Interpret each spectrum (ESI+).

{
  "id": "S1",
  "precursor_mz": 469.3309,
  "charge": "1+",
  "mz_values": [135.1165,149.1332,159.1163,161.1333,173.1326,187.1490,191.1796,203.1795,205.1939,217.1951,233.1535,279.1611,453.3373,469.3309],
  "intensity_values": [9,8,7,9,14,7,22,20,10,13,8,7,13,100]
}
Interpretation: Main product ions: 217.1951 C16H25+, 205.1939 C15H25+, 203.1795 C15H23+, 191.1796 C14H23+, 173.1326 C13H17+, 135.1165 C10H15+. Ion formula C30H45O4+; adduct and structure open. Likely class: Prenol lipids. Estimated probability 1.00. RT 358 s.

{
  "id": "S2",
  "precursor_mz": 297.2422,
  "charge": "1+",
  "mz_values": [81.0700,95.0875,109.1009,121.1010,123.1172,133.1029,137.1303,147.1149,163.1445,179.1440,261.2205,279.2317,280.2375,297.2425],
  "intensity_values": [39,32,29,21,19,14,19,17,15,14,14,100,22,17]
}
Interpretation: Fragments: 279.2317 C18H31O2+, 81.0700 C6H9+. Ion formula C18H33O3+; adduct and structure open. Estimated probability 1.00. RT 307 s.

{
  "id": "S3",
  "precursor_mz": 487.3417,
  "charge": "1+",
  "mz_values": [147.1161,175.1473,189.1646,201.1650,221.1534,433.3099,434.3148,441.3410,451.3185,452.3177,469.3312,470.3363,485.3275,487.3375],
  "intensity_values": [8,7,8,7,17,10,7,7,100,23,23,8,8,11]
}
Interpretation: Fragments: 469.3312 C30H45O4+, 451.3185 C30H43O3+, 221.1534 C14H21O2+. Ion formula C30H47O5+; adduct and structure open. Estimated probability 1.00. RT 397 s.

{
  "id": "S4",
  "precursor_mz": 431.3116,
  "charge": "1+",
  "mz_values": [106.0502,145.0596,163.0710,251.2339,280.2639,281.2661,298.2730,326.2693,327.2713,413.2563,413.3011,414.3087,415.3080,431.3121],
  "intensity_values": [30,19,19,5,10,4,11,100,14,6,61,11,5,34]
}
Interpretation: Main product ions: 413.3011 C22H41N2O5+, 326.2693 C19H36NO3+, 298.2730 C18H36NO2+, 163.0710 C5H11N2O4+, 145.0596 C5H9N2O3+, 106.0502 C3H8NO3+. Likely formula C22H42N2O6 ([M+H]+, ion C22H43N2O6+). Estimated probability 0.98. RT 434 s.
Ranked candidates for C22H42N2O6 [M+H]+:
0.46 N-3-hydroxy-13-methyl-hexadecanoyl glycyl-serine, CC(C)CCCCCCCCCCCC(O)CC(=O)NCC(=O)NC(CO)C(=O)O
0.04 CCCCCCCCCCCCCCC(O)CC(=O)NCC(=O)NC(CO)C(=O)O (in silico)
0.50 other

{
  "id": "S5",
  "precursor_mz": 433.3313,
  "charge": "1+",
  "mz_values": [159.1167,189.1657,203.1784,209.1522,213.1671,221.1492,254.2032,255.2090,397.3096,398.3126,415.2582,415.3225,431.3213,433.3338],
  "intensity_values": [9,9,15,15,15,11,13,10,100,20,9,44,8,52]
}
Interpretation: Fragments: 415.3225 C27H43O3+, 397.3096 C27H41O2+, 209.1522 C13H21O2+, 203.1784 C15H23+. Ion formula C27H45O4+; adduct and structure open. Likely class: Steroids and steroid derivatives. Estimated probability 1.00. RT 334 s.

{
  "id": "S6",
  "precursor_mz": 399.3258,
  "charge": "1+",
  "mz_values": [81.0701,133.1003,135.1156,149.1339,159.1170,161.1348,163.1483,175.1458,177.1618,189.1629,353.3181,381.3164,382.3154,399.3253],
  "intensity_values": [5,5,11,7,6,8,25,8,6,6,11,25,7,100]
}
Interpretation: Peaks explained: 381.3164 C27H41O+, 353.3181 C26H41+, 189.1629 C14H21+, 163.1483 C12H19+, 159.1170 C12H15+, 135.1156 C10H15+. Ion formula C27H43O2+; adduct and structure open. Likely class: Steroids and steroid derivatives. Estimated probability 1.00. RT 418 s.
Ranked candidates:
0.07 Tacalcitol, C=C1C(=CC=C2CCCC3(C)C2CCC3C(C)CCC(O)C(C)C)CC(O)CC1O as [M+H-H2O]+
0.05 Secalciferol, C=C1CCC(O)CC1=CC=C1CCCC2(C)C1CCC2C(C)CCC(O)C(C)(C)O as [M+H-H2O]+
0.04 CC(CCC(=O)C1CC1)C1CCC2C3CC=C4CC(O)CCC4(C)C3CCC12C as [M+H]+
0.04 CC(C)=CC(=O)CC(C)C1CCC2C3CC=C4CC(O)CCC4(C)C3CCC12C as [M+H]+
0.80 other

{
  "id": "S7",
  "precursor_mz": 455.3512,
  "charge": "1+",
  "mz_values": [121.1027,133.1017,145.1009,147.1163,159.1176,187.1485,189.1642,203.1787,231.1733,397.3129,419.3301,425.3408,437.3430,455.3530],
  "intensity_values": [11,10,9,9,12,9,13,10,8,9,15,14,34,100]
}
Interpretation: Assigned ions: 437.3430 C30H45O2+, 425.3408 C29H45O2+, 419.3301 C30H43O+, 189.1642 C14H21+. Ion formula C30H47O3+; adduct and structure open. Estimated probability 0.99. RT 328 s.

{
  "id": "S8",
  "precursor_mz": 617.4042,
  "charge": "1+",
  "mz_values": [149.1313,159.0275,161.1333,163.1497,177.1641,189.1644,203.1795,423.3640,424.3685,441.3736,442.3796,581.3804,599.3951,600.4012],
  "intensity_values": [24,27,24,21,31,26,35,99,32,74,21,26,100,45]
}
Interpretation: Assigned ions: 599.3951 C36H55O7+, 441.3736 C30H49O2+, 423.3640 C30H47O+. Ion formula C36H57O8+; adduct and structure open. Estimated probability 0.97. RT 370 s.

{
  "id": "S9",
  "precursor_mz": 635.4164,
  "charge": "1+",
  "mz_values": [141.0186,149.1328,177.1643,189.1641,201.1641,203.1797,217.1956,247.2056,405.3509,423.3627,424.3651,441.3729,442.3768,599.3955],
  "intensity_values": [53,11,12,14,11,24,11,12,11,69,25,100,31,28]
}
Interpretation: Fragments: 441.3729 C30H49O2+, 423.3627 C30H47O+. Likely formula C36H58O9 ([M+H]+, ion C36H59O9+). Estimated probability 0.75. RT 367 s.

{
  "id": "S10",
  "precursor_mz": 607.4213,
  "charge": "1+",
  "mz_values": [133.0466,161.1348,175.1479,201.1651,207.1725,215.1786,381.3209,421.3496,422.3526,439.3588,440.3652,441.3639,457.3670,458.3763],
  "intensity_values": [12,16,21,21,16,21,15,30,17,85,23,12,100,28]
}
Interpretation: Assigned ions: 457.3670 C30H49O3+, 439.3588 C30H47O2+, 421.3496 C23H49O6+. Likely formula C35H58O8 ([M+H]+, ion C35H59O8+). Likely class: Prenol lipids. Estimated probability 0.91. RT 342 s.

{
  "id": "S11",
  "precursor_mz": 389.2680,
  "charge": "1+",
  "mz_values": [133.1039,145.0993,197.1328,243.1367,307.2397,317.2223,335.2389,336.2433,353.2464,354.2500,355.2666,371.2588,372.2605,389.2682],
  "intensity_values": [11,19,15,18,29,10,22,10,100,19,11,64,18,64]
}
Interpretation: Peaks explained: 371.2588 C24H35O3+, 353.2464 C24H33O2+. Ion formula C24H37O4+; adduct and structure open. Estimated probability 1.00. RT 292 s.
Ranked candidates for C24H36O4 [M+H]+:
0.24 3,12-Diketocholanic acid, CC(CCC(=O)O)C1CCC2C3CCC4CC(=O)CCC4(C)C3CC(=O)C12C
0.76 other

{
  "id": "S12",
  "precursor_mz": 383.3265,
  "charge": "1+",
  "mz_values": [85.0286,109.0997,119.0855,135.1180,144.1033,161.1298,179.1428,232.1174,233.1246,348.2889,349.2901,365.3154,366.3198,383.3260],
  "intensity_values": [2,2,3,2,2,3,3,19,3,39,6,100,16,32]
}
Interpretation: Fragments: 365.3154 C22H41N2O2+, 348.2889 C22H38NO2+. Likely formula C22H42N2O3 ([M+H]+, ion C22H43N2O3+). Estimated probability 0.94. RT 293 s.

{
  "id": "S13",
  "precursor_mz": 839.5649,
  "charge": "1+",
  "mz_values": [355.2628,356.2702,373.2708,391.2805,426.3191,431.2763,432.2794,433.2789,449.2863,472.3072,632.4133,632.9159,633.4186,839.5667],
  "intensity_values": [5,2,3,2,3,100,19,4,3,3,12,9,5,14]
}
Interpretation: Ion formula C48H80NaO10+; adduct and structure open. Estimated probability 1.00. RT 299 s.

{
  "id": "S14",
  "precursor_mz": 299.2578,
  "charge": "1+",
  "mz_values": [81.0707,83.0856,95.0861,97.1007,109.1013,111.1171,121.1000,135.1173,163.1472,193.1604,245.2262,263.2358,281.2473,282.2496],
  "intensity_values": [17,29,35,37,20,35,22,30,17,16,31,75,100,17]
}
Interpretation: Fragment formulas: 281.2473 C18H33O2+, 263.2358 C18H31O+, 245.2262 C18H29+, 111.1171 C8H15+, 97.1007 C7H13+, 95.0861 C7H11+. Level 3: related to FA 18:2, with +H2O (+18.0106 Da). Ion formula C18H35O3+. Suggests water added: a hydrated form, or a less dehydrated ion of the same compound. The formula is firmer than the structure. RT 444 s.

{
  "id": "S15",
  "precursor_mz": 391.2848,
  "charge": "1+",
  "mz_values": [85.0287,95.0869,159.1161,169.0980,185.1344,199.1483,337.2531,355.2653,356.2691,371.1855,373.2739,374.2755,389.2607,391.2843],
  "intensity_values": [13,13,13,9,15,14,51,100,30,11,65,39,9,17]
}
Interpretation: [M+H]+ of C24H38O4. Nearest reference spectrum 3a,7k-chenodeoxy-cholic-acid, CC(CCC(=O)O)C1CCC2C3C(=O)CC4CC(O)CCC4(C)C3CCC12C; the fit is partial, so an isomer is as likely. RT 352 s.

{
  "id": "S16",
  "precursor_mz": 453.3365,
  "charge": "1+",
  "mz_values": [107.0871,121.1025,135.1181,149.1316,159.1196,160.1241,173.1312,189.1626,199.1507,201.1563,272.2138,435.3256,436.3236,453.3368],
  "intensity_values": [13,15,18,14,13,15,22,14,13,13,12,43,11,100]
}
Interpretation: Fragments: 435.3256 C30H43O2+, 189.1626 C14H21+, 173.1312 C13H17+, 135.1181 C10H15+. Ion formula C30H45O3+; adduct and structure open. Estimated probability 0.98. RT 344 s.

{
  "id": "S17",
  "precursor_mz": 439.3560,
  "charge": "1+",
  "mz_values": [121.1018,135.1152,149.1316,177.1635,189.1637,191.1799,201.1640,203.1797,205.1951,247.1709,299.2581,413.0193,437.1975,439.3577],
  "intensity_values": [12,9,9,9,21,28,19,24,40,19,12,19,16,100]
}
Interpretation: Assigned ions: 205.1951 C15H25+, 203.1797 C15H23+, 191.1799 C14H23+. Ion formula C30H47O2+; adduct and structure open. Estimated probability 1.00. RT 393 s.

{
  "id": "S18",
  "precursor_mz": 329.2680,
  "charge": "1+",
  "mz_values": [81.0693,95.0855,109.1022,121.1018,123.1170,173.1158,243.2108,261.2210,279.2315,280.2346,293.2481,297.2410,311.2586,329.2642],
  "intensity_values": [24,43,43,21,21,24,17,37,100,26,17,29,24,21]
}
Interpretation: Fragment formulas: 279.2315 C18H31O2+, 109.1022 C8H13+, 95.0855 C7H11+. Ion formula C19H37O4+; adduct and structure open. Estimated probability 1.00. RT 426 s.

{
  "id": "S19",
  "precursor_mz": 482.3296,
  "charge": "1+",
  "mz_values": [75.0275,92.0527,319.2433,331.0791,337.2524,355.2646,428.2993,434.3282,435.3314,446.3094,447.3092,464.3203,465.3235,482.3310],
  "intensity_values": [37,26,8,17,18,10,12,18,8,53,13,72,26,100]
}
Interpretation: Main product ions: 464.3203 C27H46NO3S+, 446.3094 C27H44NO2S+. Likely formula C27H47NO4S ([M+H]+, ion C27H48NO4S+). Estimated probability 0.91. RT 312 s.
Ranked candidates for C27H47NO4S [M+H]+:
0.26 CSCCNC(=O)CCC(C)C1CCC2C3C(O)C(O)C4CC(O)CCC4(C)C3CCC12C
0.11 CSCCNC(=O)CCC(C)C1CCC2C3C(O)CC4CC(O)CCC4(C)C3CC(O)C12C
0.07 CSCCNC1CCC2(C)C(C1)CC(O)C1C2CC(O)C2(C)C(C(C)CCC(=O)O)CCC12
0.56 other

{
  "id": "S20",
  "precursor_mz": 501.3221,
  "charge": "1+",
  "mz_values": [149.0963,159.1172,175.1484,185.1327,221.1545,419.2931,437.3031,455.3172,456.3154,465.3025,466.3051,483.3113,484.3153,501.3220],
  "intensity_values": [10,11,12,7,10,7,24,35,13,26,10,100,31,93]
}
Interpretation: Main product ions: 483.3113 C30H43O5+, 455.3172 C29H43O4+. Ion formula C30H45O6+; adduct and structure open. Estimated probability 1.00. RT 352 s.

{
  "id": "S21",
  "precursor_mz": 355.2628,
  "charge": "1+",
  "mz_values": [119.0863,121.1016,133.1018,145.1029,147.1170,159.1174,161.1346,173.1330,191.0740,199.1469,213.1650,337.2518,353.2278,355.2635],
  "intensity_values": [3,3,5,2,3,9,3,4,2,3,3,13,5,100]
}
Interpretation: Main product ions: 337.2518 C24H33O+, 173.1330 C13H17+, 159.1174 C12H15+, 133.1018 C10H13+. Ion formula C24H35O2+; adduct and structure open. Likely class: Steroids and steroid derivatives. Estimated probability 0.98. RT 298 s.
Ranked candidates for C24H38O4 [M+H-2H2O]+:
0.06 CC(CCC(=O)O)C1CCC2C3CC(=O)C4CC(O)CCC4(C)C3CCC12C
0.05 7alpha-hydroxy-3-oxo-5beta-cholan-24-oate, CC(CCC(=O)O)C1CCC2C3C(O)CC4CC(=O)CCC4(C)C3CCC12C
0.89 other

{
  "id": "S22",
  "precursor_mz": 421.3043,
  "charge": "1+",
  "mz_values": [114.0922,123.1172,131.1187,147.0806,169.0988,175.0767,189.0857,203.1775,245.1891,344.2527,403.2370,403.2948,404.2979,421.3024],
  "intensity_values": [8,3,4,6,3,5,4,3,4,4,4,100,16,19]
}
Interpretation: Fragments: 403.2948 C24H39N2O3+, 147.0806 C10H11O+, 114.0922 C6H12NO+. Ion formula C24H41N2O4+; adduct and structure open. Estimated probability 0.95. RT 354 s.

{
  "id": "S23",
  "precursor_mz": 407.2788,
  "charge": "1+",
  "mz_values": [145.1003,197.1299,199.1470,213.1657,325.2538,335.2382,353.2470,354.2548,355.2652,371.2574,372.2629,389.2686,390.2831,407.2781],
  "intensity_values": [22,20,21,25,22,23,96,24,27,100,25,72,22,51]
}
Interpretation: Ion formula C24H39O5+; adduct and structure open. Likely class: Steroids and steroid derivatives. Estimated probability 1.00. RT 294 s.

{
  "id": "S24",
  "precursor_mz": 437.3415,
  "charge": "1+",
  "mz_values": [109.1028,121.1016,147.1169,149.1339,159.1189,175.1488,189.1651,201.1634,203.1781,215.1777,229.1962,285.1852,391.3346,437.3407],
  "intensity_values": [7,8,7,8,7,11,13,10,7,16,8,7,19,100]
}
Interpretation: Assigned ions: 391.3346 C29H43+, 215.1777 C16H23+, 189.1651 C14H21+. Ion formula C30H45O2+; adduct and structure open. Estimated probability 1.00. RT 438 s.

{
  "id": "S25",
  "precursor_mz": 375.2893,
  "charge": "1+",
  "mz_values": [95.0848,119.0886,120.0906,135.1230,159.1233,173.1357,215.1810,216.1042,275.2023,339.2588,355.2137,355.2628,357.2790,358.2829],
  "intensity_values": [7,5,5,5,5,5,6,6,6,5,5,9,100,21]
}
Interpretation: Assigned ions: 357.2790 C24H37O2+, 275.2023 C18H27O2+, 215.1810 C16H23+, 95.0848 C7H11+. Ion formula C24H39O3+; adduct and structure open. Estimated probability 1.00. RT 332 s.

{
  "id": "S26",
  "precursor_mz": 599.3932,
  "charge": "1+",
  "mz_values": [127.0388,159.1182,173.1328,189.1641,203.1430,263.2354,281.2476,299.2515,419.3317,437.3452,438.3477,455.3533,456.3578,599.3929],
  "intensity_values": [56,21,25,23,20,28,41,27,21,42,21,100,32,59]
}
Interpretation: Fragment formulas: 455.3533 C30H47O3+, 281.2476 C18H33O2+, 263.2354 C18H31O+, 127.0388 C6H7O3+. Ion formula C36H55O7+; adduct and structure open. Estimated probability 0.93. RT 444 s.

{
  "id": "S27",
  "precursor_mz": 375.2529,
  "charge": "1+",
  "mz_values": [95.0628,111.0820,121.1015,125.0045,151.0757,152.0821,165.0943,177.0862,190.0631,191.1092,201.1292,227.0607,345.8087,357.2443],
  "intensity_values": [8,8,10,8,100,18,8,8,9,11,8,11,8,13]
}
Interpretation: Peaks explained: 357.2443 C23H33O3+, 151.0757 C9H11O2+, 121.1015 C9H13+. Ion formula C23H35O4+; adduct and structure open. Estimated probability 0.98. RT 453 s.

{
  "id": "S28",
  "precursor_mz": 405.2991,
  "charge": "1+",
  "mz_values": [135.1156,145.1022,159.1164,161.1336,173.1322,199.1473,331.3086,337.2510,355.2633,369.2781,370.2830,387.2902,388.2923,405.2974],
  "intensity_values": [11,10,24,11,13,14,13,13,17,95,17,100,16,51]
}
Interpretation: Assigned ions: 387.2902 C25H39O3+, 159.1164 C12H15+. C25H40O4, [M+H]+: COC(=O)CCC(C)C1CCC2C3CC(=O)C4CC(O)CCC4(C)C3CCC12C or an isomer (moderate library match). RT 369 s.

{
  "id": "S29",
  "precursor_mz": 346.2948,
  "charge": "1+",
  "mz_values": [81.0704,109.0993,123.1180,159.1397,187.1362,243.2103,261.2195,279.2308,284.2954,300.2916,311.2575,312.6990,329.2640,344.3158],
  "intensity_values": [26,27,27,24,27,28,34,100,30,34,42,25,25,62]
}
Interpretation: Ion formula C19H40NO4+; adduct and structure open. Estimated probability 0.99. RT 424 s.

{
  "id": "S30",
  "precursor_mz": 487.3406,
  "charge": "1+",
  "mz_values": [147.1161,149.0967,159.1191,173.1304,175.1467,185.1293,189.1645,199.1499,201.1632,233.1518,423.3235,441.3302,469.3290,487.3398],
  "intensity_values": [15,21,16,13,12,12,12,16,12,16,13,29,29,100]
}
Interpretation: Fragment formulas: 469.3290 C30H45O4+, 233.1518 C15H21O2+, 149.0967 C10H13O+. Ion formula C30H47O5+; adduct and structure open. Estimated probability 0.99. RT 354 s.

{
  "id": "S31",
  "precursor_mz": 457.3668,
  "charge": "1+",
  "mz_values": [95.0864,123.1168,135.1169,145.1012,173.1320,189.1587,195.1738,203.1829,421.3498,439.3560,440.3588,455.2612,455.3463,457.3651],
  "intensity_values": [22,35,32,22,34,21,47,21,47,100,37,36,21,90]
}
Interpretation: Peaks explained: 439.3560 C30H47O2+, 195.1738 C13H23O+, 123.1168 C9H15+. Ion formula C30H49O3+; adduct and structure open. Estimated probability 0.99. RT 336 s.
Ranked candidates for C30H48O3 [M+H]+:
0.07 Soyasapogenol E, CC1(C)CC(=O)C2(C)CCC3(C)C(=CCC4C5(C)CCC(O)C(C)(CO)C5CCC43C)C2C1
0.04 saikogenin E, CC1(C)CCC23COC4(C=CC5C6(C)CCC(O)C(C)(C)C6CCC5(C)C4(C)CC2O)C3C1
0.89 other

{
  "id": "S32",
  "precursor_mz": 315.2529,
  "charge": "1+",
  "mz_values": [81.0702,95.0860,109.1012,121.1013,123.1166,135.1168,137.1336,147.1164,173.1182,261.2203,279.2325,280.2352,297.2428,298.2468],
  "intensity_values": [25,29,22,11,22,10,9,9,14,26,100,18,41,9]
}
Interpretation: Main product ions: 297.2428 C18H33O3+, 279.2325 C18H31O2+, 261.2203 C18H29O+, 95.0860 C7H11+. Ion formula C18H35O4+; adduct and structure open. Estimated probability 1.00. RT 350 s.

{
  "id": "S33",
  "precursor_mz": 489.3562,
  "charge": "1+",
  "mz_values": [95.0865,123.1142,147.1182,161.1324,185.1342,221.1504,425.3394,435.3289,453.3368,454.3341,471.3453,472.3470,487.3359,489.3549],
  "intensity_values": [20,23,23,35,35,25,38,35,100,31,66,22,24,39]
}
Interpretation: Fragments: 471.3453 C30H47O4+, 453.3368 C30H45O3+. Ion formula C30H49O5+; adduct and structure open. Estimated probability 0.93. RT 333 s.

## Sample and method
Organism or sample type: Mus musculus
Instrument: maXis
Material: cecum
Treatment: poly I:C, Streptococcus
Data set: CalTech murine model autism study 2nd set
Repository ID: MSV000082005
